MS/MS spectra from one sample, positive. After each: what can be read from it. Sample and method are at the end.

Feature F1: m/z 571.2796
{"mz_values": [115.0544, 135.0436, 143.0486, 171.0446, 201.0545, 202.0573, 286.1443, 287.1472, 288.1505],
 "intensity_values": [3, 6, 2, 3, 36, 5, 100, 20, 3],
 "ion": ["", "C8H7O2+", "", "", "C12H9O3+", "", "C17H20NO3+", "", ""]}
Interpretation: Composition C34H39N2O6+; not identified further. Likely class: Benzodioxoles. Retention time: 388 s.

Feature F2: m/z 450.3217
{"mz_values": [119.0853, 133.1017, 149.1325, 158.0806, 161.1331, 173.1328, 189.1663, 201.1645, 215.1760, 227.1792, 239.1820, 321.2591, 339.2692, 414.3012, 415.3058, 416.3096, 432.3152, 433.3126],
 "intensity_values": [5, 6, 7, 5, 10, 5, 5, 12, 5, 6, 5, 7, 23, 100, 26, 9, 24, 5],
 "ion": ["", "", "", "C7H12NO3+", "C12H17+", "C13H17+", "", "C15H21+", "", "", "", "C24H33+", "C24H35O+", "C26H40NO3+", "", "", "", ""]}
Interpretation: Level 3: C26H43NO5 | [M+H]+ | Glycoursodeoxycholic acid or isomer | CC(CCC(=O)NCC(=O)O)C1CCC2C3C(O)CC4CC(O)CCC4(C)C3CCC12C Alternative with the same formula: glycodeoxycholic acid (CC(CCC(=O)NCC(=O)O)C1CCC2C3CCC4CC(O)CCC4(C)C3CC(O)C12C). Retention time: 372 s.

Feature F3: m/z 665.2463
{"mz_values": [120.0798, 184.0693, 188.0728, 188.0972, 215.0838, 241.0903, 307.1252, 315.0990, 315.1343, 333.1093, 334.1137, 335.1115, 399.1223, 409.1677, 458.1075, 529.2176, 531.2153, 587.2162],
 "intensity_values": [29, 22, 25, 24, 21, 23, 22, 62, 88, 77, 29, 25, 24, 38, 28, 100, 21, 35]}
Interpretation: Not annotated. Retention time: 366 s.

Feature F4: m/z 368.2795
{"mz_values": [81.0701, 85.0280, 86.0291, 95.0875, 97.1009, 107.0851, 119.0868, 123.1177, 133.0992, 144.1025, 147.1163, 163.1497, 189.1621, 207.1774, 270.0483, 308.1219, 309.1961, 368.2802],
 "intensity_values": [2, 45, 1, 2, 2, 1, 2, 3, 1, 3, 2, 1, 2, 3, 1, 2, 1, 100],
 "ion": ["C6H9+", "C4H5O2+", "", "", "C7H13+", "", "", "C9H15+", "", "C7H14NO2+", "C11H15+", "", "", "", "", "", "", "C21H38NO4+ (precursor)"]}
Interpretation: Composition C21H38NO4+; not identified further. Likely class: Fatty Acyls. Retention time: 384 s.

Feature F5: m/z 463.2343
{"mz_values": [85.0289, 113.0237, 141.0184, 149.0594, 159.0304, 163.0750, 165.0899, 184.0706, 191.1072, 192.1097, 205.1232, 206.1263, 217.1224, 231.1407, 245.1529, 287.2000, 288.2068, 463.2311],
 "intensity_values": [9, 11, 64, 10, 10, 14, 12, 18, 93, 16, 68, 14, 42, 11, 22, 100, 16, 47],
 "ion": ["C4H5O2+", "C5H5O3+", "C6H5O4+", "C9H9O2+", "", "C10H11O2+", "", "", "C12H15O2+", "", "C13H17O2+", "", "C14H17O2+", "", "C16H21O2+", "C19H27O2+", "", "C25H35O8+ (precursor)"]}
Interpretation: Composition C25H35O8+; not identified further. Retention time: 381 s.

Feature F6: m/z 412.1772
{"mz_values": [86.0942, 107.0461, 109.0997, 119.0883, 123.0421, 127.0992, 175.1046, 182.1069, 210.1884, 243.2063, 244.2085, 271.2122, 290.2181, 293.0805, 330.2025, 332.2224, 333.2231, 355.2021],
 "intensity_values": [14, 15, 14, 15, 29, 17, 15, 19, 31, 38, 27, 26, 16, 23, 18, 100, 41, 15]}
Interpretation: Not annotated. Retention time: 363 s.

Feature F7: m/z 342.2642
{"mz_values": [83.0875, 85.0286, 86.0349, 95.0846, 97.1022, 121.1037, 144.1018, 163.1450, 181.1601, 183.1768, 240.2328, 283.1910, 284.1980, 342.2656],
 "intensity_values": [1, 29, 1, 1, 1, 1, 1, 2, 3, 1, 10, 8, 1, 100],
 "ion": ["", "C4H5O2+", "", "", "", "", "C7H14NO2+", "", "", "", "C15H30NO+", "C16H27O4+", "", "C19H36NO4+ (precursor)"]}
Interpretation: Fragments are those of a acylcarnitine. Mass fits CAR 12:1, C19H35NO4, as [M+H]+. Double-bond position and branching are not determined. Retention time: 358 s.

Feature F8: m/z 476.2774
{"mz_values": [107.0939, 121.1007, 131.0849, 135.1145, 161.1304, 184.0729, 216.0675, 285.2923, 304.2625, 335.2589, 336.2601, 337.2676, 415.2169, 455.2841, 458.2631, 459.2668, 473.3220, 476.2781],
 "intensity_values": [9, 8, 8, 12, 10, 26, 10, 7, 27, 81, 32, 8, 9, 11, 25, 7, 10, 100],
 "ion": ["", "C9H13+", "C10H11+", "", "", "C5H15NO4P+", "", "", "C20H34NO+", "C21H35O3+", "", "", "", "", "", "", "", "C23H43NO7P+ (precursor)"]}
Interpretation: Composition C23H43NO7P+; not identified further. Retention time: 427 s.

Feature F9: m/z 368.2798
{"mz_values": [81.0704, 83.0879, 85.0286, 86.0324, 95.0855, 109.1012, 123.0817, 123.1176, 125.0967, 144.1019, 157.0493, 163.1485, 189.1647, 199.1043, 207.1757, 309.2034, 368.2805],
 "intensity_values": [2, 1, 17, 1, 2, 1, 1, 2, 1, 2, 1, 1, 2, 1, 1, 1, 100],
 "ion": ["C6H9+", "", "C4H5O2+", "", "C7H11+", "C8H13+", "", "C9H15+", "", "C7H14NO2+", "C7H9O4+", "C12H19+", "C14H21+", "", "", "", "C21H38NO4+ (precursor)"]}
Interpretation: Composition C21H38NO4+; not identified further. Likely class: Fatty Acyls. Retention time: 386 s.

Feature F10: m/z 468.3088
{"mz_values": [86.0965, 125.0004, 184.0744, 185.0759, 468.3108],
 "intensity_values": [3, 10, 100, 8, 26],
 "ion": ["", "C2H6O4P+", "C5H15NO4P+", "", "C22H47NO7P+ (precursor)"]}
Interpretation: Composition C22H47NO7P+; not identified further. Likely class: Glycerophospholipids. Retention time: 412 s.

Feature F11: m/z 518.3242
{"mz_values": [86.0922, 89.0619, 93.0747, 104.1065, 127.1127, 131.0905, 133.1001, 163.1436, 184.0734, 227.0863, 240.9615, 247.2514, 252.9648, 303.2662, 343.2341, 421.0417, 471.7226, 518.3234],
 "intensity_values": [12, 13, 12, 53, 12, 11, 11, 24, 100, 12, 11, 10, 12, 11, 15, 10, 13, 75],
 "ion": ["", "", "", "C5H14NO+", "C8H15O+", "", "", "", "C5H15NO4P+", "C18H11+", "", "", "", "", "", "", "", "C26H49NO7P+ (precursor)"]}
Interpretation: lysophosphatidylcholine; LPC 18:3; C26H48NO7P; [M+H]+. Retention time: 372 s.

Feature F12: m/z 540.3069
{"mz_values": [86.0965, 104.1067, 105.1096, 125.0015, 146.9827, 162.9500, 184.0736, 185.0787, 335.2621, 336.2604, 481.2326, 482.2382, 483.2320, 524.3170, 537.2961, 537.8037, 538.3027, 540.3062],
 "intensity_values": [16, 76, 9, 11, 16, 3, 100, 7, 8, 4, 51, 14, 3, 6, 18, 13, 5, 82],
 "ion": ["C5H12N+", "C5H14NO+", "", "", "C2H5NaO4P+", "", "", "", "", "", "C23H39NaO7P+", "", "", "", "", "", "", "C26H48NNaO7P+ (precursor)"]}
Interpretation: Composition C26H48NNaO7P+; not identified further. Likely class: Glycerophospholipids. Retention time: 429 s.

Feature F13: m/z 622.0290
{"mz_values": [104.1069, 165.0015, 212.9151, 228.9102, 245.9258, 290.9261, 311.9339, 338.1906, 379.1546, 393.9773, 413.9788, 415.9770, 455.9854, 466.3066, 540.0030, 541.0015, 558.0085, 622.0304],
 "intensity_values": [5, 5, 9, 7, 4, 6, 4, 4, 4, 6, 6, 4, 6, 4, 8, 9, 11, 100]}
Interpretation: Unknown. Retention time: 423 s.

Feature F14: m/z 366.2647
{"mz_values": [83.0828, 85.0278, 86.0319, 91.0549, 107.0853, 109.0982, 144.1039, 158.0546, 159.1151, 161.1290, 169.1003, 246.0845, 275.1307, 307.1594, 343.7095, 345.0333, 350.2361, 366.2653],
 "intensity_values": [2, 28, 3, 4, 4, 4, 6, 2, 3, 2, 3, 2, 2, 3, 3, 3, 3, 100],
 "ion": ["", "C4H5O2+", "", "C7H7+", "C8H11+", "", "", "", "", "", "", "", "", "", "", "", "", "C21H36NO4+ (precursor)"]}
Interpretation: Composition C21H36NO4+; not identified further. Retention time: 358 s.

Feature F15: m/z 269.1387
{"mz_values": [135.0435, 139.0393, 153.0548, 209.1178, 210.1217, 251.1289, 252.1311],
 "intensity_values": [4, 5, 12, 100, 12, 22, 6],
 "ion": ["", "C7H7O3+", "C8H9O3+", "C12H17O3+", "", "C14H19O4+", ""]}
Interpretation: Composition C14H21O5+; not identified further. Retention time: 380 s.

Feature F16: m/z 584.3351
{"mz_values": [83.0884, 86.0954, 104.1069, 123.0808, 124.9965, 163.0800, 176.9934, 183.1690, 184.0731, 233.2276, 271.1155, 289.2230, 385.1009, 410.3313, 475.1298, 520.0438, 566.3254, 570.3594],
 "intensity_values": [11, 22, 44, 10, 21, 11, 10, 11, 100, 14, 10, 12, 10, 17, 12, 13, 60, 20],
 "ion": ["", "", "C5H14NO+", "C8H11O+", "", "", "", "", "C5H15NO4P+", "C17H29+", "", "", "", "", "", "", "C30H49NO7P+", ""]}
Interpretation: Composition C30H51NO8P+; not identified further. Likely class: Glycerophospholipids. Retention time: 401 s.

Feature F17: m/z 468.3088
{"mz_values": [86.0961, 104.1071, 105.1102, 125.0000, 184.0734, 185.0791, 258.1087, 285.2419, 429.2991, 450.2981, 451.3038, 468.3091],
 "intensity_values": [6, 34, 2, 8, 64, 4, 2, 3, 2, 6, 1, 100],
 "ion": ["C5H12N+", "C5H14NO+", "", "C2H6O4P+", "C5H15NO4P+", "", "", "C17H33O3+", "", "C22H45NO6P+", "", "C22H47NO7P+ (precursor)"]}
Interpretation: Level 3: LPC 14:0 | C22H46NO7P | [M+H]+. Retention time: 419 s.

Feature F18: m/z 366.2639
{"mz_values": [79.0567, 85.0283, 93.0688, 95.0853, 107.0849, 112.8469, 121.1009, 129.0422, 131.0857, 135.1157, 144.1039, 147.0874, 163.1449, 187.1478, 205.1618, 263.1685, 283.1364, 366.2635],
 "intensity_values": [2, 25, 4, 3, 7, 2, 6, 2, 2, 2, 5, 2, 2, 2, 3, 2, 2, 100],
 "ion": ["", "C4H5O2+", "", "C7H11+", "C8H11+", "", "C9H13+", "", "C10H11+", "", "", "", "", "C14H19+", "", "", "", "C21H36NO4+ (precursor)"]}
Interpretation: Composition C21H36NO4+; not identified further. Retention time: 359 s.

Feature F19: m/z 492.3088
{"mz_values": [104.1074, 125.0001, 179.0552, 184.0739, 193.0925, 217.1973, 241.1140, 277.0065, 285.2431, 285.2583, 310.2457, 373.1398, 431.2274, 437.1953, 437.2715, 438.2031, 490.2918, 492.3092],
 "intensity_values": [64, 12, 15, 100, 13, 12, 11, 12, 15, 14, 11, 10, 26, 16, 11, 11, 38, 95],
 "ion": ["C5H14NO+", "C2H6O4P+", "", "C5H15NO4P+", "", "", "", "", "C17H33O3+", "C21H33+", "", "", "", "", "C24H40NO4P+•", "", "", "C24H47NO7P+ (precursor)"]}
Interpretation: lysophosphatidylcholine; LPC 16:2; C24H46NO7P; [M+H]+. Retention time: 411 s.

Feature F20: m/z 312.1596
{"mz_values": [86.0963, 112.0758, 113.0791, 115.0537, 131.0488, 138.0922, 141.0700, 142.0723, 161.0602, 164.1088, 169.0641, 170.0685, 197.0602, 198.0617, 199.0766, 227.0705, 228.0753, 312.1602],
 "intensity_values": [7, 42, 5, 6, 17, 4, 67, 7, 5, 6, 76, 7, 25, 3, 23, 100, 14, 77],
 "ion": ["C5H12N+", "C6H10NO+", "", "C9H7+", "C9H7O+", "", "C11H9+", "", "C10H9O2+", "", "C12H9O+", "", "C13H9O2+", "", "", "C14H11O3+", "", "C19H22NO3+ (precursor)"]}
Interpretation: Composition C19H22NO3+; not identified further. Likely class: Benzodioxoles. Retention time: 428 s.

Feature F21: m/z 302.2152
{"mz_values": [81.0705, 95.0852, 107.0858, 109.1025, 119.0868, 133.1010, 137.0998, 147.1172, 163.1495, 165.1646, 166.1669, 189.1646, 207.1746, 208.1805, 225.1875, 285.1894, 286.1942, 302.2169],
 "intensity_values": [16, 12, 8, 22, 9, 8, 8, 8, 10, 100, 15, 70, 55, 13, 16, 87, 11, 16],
 "ion": ["C6H9+", "C7H11+", "C8H11+", "", "", "C10H13+", "", "C11H15+", "", "C12H21+", "", "C14H21+", "C14H23O+", "", "", "C16H29O2S+", "", "C16H32NO2S+ (precursor)"]}
Interpretation: Composition C16H32NO2S+; not identified further. Retention time: 375 s.

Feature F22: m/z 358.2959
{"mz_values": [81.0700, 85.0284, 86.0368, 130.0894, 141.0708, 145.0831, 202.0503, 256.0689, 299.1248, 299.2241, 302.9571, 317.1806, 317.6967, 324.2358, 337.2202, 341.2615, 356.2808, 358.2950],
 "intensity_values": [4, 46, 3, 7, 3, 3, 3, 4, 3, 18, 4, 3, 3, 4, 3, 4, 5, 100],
 "ion": ["C6H9+", "C4H5O2+", "", "", "C11H9+", "", "", "", "", "", "", "", "", "", "", "", "", "C20H40NO4+ (precursor)"]}
Interpretation: Composition C20H40NO4+; not identified further. Likely class: Fatty Acyls. Retention time: 406 s.

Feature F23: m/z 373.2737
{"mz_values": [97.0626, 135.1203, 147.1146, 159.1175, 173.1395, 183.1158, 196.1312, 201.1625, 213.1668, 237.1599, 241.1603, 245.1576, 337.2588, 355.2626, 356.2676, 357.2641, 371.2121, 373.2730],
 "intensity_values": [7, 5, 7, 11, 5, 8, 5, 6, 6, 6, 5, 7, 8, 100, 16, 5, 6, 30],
 "ion": ["", "", "", "C12H15+", "", "", "", "", "", "", "", "", "", "C24H35O2+", "", "", "", "C24H37O3+ (precursor)"]}
Interpretation: Composition C24H37O3+; not identified further. Likely class: Steroids and steroid derivatives. Retention time: 362 s.

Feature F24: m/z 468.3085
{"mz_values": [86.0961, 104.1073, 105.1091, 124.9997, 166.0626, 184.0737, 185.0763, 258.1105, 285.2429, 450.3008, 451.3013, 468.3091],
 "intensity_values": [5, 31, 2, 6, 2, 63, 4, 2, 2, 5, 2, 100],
 "ion": ["C5H12N+", "C5H14NO+", "", "C2H6O4P+", "", "C5H15NO4P+", "", "", "", "", "", "C22H47NO7P+ (precursor)"]}
Interpretation: lysophosphatidylcholine; LPC 14:0; C22H46NO7P; [M+H]+. Retention time: 421 s.

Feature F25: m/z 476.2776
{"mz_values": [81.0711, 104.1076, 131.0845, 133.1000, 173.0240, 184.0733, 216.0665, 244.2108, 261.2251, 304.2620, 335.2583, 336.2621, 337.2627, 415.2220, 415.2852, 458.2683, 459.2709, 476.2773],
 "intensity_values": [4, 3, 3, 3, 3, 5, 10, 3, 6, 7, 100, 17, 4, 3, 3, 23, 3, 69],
 "ion": ["", "", "", "", "", "", "C12H10NO3+", "", "", "", "C21H35O3+", "", "", "", "", "C23H41NO6P+", "", "C23H43NO7P+ (precursor)"]}
Interpretation: Lipid: LPE 18:3 (C23H42NO7P, [M+H]+). Double-bond position and branching are not determined. Retention time: 425 s.

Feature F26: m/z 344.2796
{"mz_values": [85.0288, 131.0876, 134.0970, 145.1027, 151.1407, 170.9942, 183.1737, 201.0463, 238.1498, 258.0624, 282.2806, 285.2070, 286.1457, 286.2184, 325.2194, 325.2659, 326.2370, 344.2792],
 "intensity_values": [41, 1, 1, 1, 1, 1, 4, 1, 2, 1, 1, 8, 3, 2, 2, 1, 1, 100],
 "ion": ["C4H5O2+", "", "", "", "", "", "C12H23O+", "", "", "", "", "C16H29O4+", "", "", "", "", "", "C19H38NO4+ (precursor)"]}
Interpretation: Composition C19H38NO4+; not identified further. Retention time: 390 s.

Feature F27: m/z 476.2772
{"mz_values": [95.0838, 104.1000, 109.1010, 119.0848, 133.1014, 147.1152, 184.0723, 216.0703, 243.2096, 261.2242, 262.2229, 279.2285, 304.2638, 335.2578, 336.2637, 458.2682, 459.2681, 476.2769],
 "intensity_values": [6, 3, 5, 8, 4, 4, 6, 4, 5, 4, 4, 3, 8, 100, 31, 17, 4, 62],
 "ion": ["", "", "C8H13+", "C9H11+", "", "", "", "", "", "", "", "", "C20H34NO+", "C21H35O3+", "", "C23H41NO6P+", "", "C23H43NO7P+ (precursor)"]}
Interpretation: Composition C23H43NO7P+; not identified further. Likely class: Glycerophospholipids. Retention time: 424 s.

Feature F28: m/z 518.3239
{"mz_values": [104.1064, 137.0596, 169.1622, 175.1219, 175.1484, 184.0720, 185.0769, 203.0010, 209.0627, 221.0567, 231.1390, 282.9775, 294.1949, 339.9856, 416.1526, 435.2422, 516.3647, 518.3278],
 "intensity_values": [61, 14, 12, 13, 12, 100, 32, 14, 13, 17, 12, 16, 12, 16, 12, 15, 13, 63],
 "ion": ["C5H14NO+", "C8H9O2+", "", "", "C13H19+", "", "", "", "", "C8H14O5P+", "C15H19O2+", "", "", "", "", "", "", "C26H49NO7P+ (precursor)"]}
Interpretation: [M+H]+ of LPC 18:3, C26H48NO7P (rule-based lipid annotation). Double-bond position and branching are not determined. Retention time: 350 s.

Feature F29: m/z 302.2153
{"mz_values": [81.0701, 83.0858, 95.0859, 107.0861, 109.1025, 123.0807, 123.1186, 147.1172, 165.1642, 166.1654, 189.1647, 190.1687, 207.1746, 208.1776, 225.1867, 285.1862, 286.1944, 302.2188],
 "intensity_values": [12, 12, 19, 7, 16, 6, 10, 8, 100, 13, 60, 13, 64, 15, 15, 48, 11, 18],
 "ion": ["C6H9+", "C6H11+", "C7H11+", "C8H11+", "", "C8H11O+", "", "C11H15+", "C12H21+", "", "C14H21+", "", "C14H23O+", "", "", "", "", ""]}
Interpretation: Composition C16H32NO2S+; not identified further. Likely class: Fatty Acyls. Retention time: 374 s.

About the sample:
Source: Homo sapiens
MS platform: maXis 4G
Preparation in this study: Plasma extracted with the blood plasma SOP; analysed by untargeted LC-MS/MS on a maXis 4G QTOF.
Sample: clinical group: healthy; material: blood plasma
Data set: Nobel twin study blood plasma
Keywords: blood, serum, twins, NAFLD, Cirrhosis
MassIVE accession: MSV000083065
